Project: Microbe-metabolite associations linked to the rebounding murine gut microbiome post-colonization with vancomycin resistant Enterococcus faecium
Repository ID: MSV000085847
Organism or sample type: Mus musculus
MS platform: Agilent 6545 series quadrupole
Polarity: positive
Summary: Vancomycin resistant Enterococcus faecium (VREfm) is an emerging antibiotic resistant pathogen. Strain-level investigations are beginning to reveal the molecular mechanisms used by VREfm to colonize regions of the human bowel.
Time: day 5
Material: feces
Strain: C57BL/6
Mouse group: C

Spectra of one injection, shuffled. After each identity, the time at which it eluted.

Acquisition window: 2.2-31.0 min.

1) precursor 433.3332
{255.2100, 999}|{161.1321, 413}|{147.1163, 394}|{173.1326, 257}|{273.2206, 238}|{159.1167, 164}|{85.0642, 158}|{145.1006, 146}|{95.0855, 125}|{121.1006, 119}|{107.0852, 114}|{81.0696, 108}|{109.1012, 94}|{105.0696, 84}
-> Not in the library, but it fragments like Tigogenin (CC1CCC2(OC1)OC1CC3C4CCC5CC(O)CCC5(C)C4CCC3(C)C1C2C) offset by +15.9949 = +O. 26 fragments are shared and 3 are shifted. Formula C27H44O4, [M+H]+. Probably an extra oxygen (hydroxylated or oxidized form); the site is not known. Treat the relationship as a lead only. Eluted at 3.9 min.
Fragment ions: m/z 81.0696 C6H9+; m/z 85.0642 C5H9O+; m/z 95.0855 C7H11+; m/z 105.0696 C8H9+; m/z 107.0852 C8H11+; m/z 109.1012 C8H13+; m/z 121.1006 C9H13+; m/z 145.1006 C11H13+; m/z 147.1163 C11H15+; m/z 159.1167 C12H15+; m/z 161.1321 C12H17+; m/z 173.1326 C13H17+; m/z 255.2100 C19H27+; m/z 273.2206 C19H29O+

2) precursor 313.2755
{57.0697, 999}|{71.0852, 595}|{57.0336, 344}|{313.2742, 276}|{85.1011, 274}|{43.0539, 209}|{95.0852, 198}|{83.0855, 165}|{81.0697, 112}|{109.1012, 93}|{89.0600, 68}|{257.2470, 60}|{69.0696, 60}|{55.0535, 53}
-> The ion is C19H37O3+. May be an in-source fragment. Eluted at 3.3 min.
Fragment ions: m/z 43.0539 C3H7+; m/z 55.0535 C4H7+; m/z 57.0336 C3H5O+; m/z 57.0697 C4H9+; m/z 69.0696 C5H9+; m/z 71.0852 C5H11+; m/z 81.0697 C6H9+; m/z 83.0855 C6H11+; m/z 85.1011 C6H13+; m/z 95.0852 C7H11+; m/z 109.1012 C8H13+; m/z 257.2470 C16H33O2+ (loss of C3H4O); m/z 313.2742 precursor

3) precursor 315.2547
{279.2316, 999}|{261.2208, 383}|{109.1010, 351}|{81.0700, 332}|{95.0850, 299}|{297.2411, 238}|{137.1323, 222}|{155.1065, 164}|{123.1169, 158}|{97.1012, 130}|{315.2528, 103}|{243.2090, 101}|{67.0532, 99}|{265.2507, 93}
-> The ion is C18H35O4+. Eluted at 3.7 min.
Fragment ions: m/z 67.0532 C5H7+; m/z 81.0700 C6H9+; m/z 95.0850 C7H11+; m/z 97.1012 C7H13+; m/z 109.1010 C8H13+; m/z 123.1169 C9H15+; m/z 137.1323 C10H17+; m/z 155.1065 C9H15O2+; m/z 261.2208 C18H29O+ (loss of 3 H2O); m/z 279.2316 C18H31O2+ (loss of 2 H2O); m/z 297.2411 C18H33O3+ (loss of H2O); m/z 315.2528 precursor

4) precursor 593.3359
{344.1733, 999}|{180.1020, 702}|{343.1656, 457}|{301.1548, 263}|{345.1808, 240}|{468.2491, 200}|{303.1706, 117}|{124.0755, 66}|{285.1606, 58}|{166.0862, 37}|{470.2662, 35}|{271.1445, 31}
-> Likely formula C33H44N4O6 ([M+H]+, ion C33H45N4O6+). Eluted at 4.0 min.
Structure candidates for C33H44N4O6 [M+H]+, most likely first: Urobilinogen, CCC1=C(C)C(Cc2[nH]c(Cc3[nH]c(CC4NC(=O)C(C)=C4CC)c(C)c3CCC(=O)O)c(CCC(=O)O)c2C)NC1=O 55%; CCC=C(C)C(Cc1[nH]c(C=C2N=C(CC3NC(=O)C(C)=C3CC)C(C)=C2CCC(=O)O)c(CCC(=O)O)c1C)NC=O 5%; none of these 40%
Fragment ions: m/z 124.0755 C7H10NO+; m/z 180.1020 C10H14NO2+; m/z 301.1548 C17H21N2O3+; m/z 303.1706 C17H23N2O3+; m/z 343.1656 C19H23N2O4+; m/z 344.1733 C19H24N2O4+•; m/z 345.1808 C19H25N2O4+; m/z 468.2491 C26H34N3O5+

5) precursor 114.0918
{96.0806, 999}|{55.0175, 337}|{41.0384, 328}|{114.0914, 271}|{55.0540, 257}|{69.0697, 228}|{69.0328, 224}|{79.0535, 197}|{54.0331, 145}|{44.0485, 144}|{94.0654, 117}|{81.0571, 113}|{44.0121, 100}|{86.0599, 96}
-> Likely formula C6H11NO ([M+H]+, ion C6H12NO+). Eluted at 7.2 min.
Structure candidates for C6H11NO [M+H]+, most likely first: Caprolactam, OC1=NCCCCC1 48%; 2,3,4,5-tetrahydropyridin-6-ylmethanol, OCC1=NCCCC1 9%; 2-methylpiperidin-3-one, CC1NCCCC1=O 6%; none of these 37%
Fragment ions: m/z 41.0384 C3H5+ (loss of C3H7NO); m/z 44.0121 CH2NO+ (loss of C5H10); m/z 44.0485 C2H6N+ (loss of C4H6O); m/z 54.0331 C3H4N+ (loss of C3H8O); m/z 55.0175 C3H3O+ (loss of C3H9N); m/z 55.0540 C4H7+ (loss of C2H5NO); m/z 69.0328 C4H5O+ (loss of C2H7N); m/z 69.0697 C5H9+ (loss of CH3NO); m/z 79.0535 C6H7+ (loss of H2O + NH3); m/z 86.0599 C4H8NO+ (loss of C2H4); m/z 96.0806 C6H10N+ (loss of H2O); m/z 114.0914 precursor

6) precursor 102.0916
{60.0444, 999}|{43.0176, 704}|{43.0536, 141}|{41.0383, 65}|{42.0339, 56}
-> The ion is C5H12NO+. Eluted at 7.1 min.
Fragment ions: m/z 41.0383 C3H5+ (loss of C2H7NO); m/z 42.0339 C2H4N+ (loss of C3H8O); m/z 43.0176 C2H3O+ (loss of C3H9N); m/z 43.0536 C3H7+ (loss of C2H5NO); m/z 60.0444 C2H6NO+ (loss of C3H6)

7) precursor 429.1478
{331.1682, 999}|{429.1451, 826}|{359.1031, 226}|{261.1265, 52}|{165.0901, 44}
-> Likely formula C15H29N2O8PS ([M+H]+, ion C15H30N2O8PS+). Eluted at 4.4 min.
Structure candidates for C15H29N2O8PS [M+H]+, most likely first: butanoyl-4'-phosphopantetheine, CCCC(=O)SCCNC(=O)CCNC(=O)C(O)C(C)(C)COP(=O)(O)O 10%; none of these 90%
Fragment ions: m/z 165.0901 C10H13O2+; m/z 261.1265 C11H21N2O3S+; m/z 331.1682 C15H27N2O4S+ (loss of H3PO4); m/z 359.1031 C11H24N2O7PS+ (loss of C4H6O); m/z 429.1451 precursor
